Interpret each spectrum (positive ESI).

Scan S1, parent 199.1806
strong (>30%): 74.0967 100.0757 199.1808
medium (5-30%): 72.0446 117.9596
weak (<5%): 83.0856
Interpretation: Likely formula C11H22N2O ([M+H]+, ion C11H23N2O+). Likely class: Organic carbonic acids and derivatives. Elutes at 8.5 min.
Annotated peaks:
  72.0446 = C3H6NO+
  74.0967 = C4H12N+
  100.0757 = C5H10NO+ (loss of C6H13N)
  199.1808 = C11H23N2O+ (precursor)
Candidates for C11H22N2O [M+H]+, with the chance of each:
  3-cyclohexyl-1,1-diethylurea, CCN(CC)C(=O)NC1CCCCC1 (0.20)
  not listed (0.80)

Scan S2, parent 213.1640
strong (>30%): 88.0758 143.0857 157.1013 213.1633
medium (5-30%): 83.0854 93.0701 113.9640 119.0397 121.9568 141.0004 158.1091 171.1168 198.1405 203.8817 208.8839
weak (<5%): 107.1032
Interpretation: Ion formula C16H21+; adduct and structure open. Elutes at 7.6 min.
Annotated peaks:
  83.0854 = C6H11+
  93.0701 = C7H9+
  143.0857 = C11H11+ (loss of C5H10)
  157.1013 = C12H13+ (loss of C4H8)
  158.1091 = C12H14+•
  171.1168 = C13H15+ (loss of C3H6)
  198.1405 = C15H18+•
  213.1633 = C16H21+ (precursor)

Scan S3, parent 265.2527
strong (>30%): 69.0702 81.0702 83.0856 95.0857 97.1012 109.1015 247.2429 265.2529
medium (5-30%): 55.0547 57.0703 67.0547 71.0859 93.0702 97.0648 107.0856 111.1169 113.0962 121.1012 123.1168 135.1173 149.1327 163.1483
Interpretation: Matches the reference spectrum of FA 18:1: C18H34O2, ion [M+H-H2O]+. Belongs to fatty acid. Elutes at 8.1 min.
Annotated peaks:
  55.0547 = C4H7+
  57.0703 = C4H9+
  67.0547 = C5H7+
  69.0702 = C5H9+
  71.0859 = C5H11+
  81.0702 = C6H9+
  83.0856 = C6H11+
  93.0702 = C7H9+
  95.0857 = C7H11+
  97.0648 = C6H9O+
  97.1012 = C7H13+
  107.0856 = C8H11+
  109.1015 = C8H13+
  111.1169 = C8H15+
  121.1012 = C9H13+
  123.1168 = C9H15+
  135.1173 = C10H15+
  149.1327 = C11H17+
  163.1483 = C12H19+
  247.2429 = C18H31+ (loss of H2O)
  265.2529 = C18H33O+ (precursor)

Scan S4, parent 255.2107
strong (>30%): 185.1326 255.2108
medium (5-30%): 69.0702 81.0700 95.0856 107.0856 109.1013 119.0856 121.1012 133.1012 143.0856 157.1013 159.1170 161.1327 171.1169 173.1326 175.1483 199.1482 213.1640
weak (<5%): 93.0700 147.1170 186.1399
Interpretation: Ion formula C19H27+; adduct and structure open. Elutes at 7.6 min.
Annotated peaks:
  69.0702 = C5H9+
  81.0700 = C6H9+
  93.0700 = C7H9+
  95.0856 = C7H11+
  107.0856 = C8H11+
  109.1013 = C8H13+
  119.0856 = C9H11+
  121.1012 = C9H13+
  133.1012 = C10H13+
  143.0856 = C11H11+
  147.1170 = C11H15+
  157.1013 = C12H13+ (loss of C7H14)
  159.1170 = C12H15+ (loss of C7H12)
  161.1327 = C12H17+ (loss of C7H10)
  171.1169 = C13H15+ (loss of C6H12)
  173.1326 = C13H17+ (loss of C6H10)
  175.1483 = C13H19+ (loss of C6H8)
  185.1326 = C14H17+ (loss of C5H10)
  186.1399 = C14H18+•
  199.1482 = C15H19+ (loss of C4H8)
  213.1640 = C16H21+ (loss of C3H6)
  255.2108 = C19H27+ (precursor)

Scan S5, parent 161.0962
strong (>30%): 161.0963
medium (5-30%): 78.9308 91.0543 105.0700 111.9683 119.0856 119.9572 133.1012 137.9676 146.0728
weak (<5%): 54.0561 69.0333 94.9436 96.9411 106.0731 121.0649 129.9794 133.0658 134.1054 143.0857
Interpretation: Ion formula C11H13O+; adduct and structure open. Elutes at 7.9 min.
Annotated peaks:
  91.0543 = C7H7+ (loss of C4H6O)
  105.0700 = C8H9+ (loss of C3H4O)
  119.0856 = C9H11+ (loss of C2H2O)
  121.0649 = C8H9O+ (loss of C3H4)
  133.0658 = C9H9O+ (loss of C2H4)
  133.1012 = C10H13+ (loss of CO)
  143.0857 = C11H11+ (loss of H2O)
  146.0728 = C10H10O+•
  161.0963 = C11H13O+ (precursor)

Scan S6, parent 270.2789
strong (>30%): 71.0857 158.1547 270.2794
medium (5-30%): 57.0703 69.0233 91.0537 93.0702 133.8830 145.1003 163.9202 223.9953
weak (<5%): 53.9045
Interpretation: Likely formula C17H35NO ([M+H]+, ion C17H36NO+). Elutes at 7.7 min.
Annotated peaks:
  57.0703 = C4H9+
  71.0857 = C5H11+
  93.0702 = C7H9+
  158.1547 = C9H20NO+
  270.2794 = C17H36NO+ (precursor)
Candidates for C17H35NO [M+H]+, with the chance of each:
  N,N-bis(2-ethylhexyl)formamide, CCCCC(CC)CN(C=O)CC(CC)CCCC (0.28)
  N,N-dioctylformamide, CCCCCCCCN(C=O)CCCCCCCC (0.06)
  N-octylnonanamide, CCCCCCCCNC(=O)CCCCCCCC (0.04)
  not listed (0.62)

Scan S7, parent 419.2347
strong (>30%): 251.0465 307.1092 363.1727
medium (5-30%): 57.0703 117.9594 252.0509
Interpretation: Ion formula C24H36O4P+; adduct and structure open. Likely class: Organic phosphoric acids and derivatives. May be an in-source fragment. Elutes at 8.0 min.
Annotated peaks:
  57.0703 = C4H9+
  251.0465 = C12H12O4P+
  307.1092 = C16H20O4P+
  363.1727 = C20H28O4P+ (loss of C4H8)

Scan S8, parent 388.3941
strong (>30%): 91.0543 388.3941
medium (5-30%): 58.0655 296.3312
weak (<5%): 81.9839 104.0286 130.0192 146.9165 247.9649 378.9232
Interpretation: N-Benzyldimethylstearyl ammonium, CCCCCCCCCCCCCCCCCC[N+](C)(C)Cc1ccccc1 or a close isomer (C27H50N, [M]+). Likely class: Benzene and substituted derivatives. Elutes at 7.6 min.
Annotated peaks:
  58.0655 = C3H8N+
  91.0543 = C7H7+
  296.3312 = C20H42N+ (loss of C7H8)
  388.3941 = C27H50N+ (precursor)
Candidates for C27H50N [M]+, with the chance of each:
  N-Benzyldimethylstearyl ammonium, CCCCCCCCCCCCCCCCCC[N+](C)(C)Cc1ccccc1 (0.95)
  not listed (0.05)

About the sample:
Organism or sample type: Mus musculus
MS platform: Q Exactive
Study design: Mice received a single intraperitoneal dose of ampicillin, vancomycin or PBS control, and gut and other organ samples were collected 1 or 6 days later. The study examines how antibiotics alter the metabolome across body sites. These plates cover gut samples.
This injection: material: liver; extract: methanol-water (1:1); method: reverse phase C18, positive ESI, Q Exactive
Dataset: ABX 3D Mouse Plates 1-16
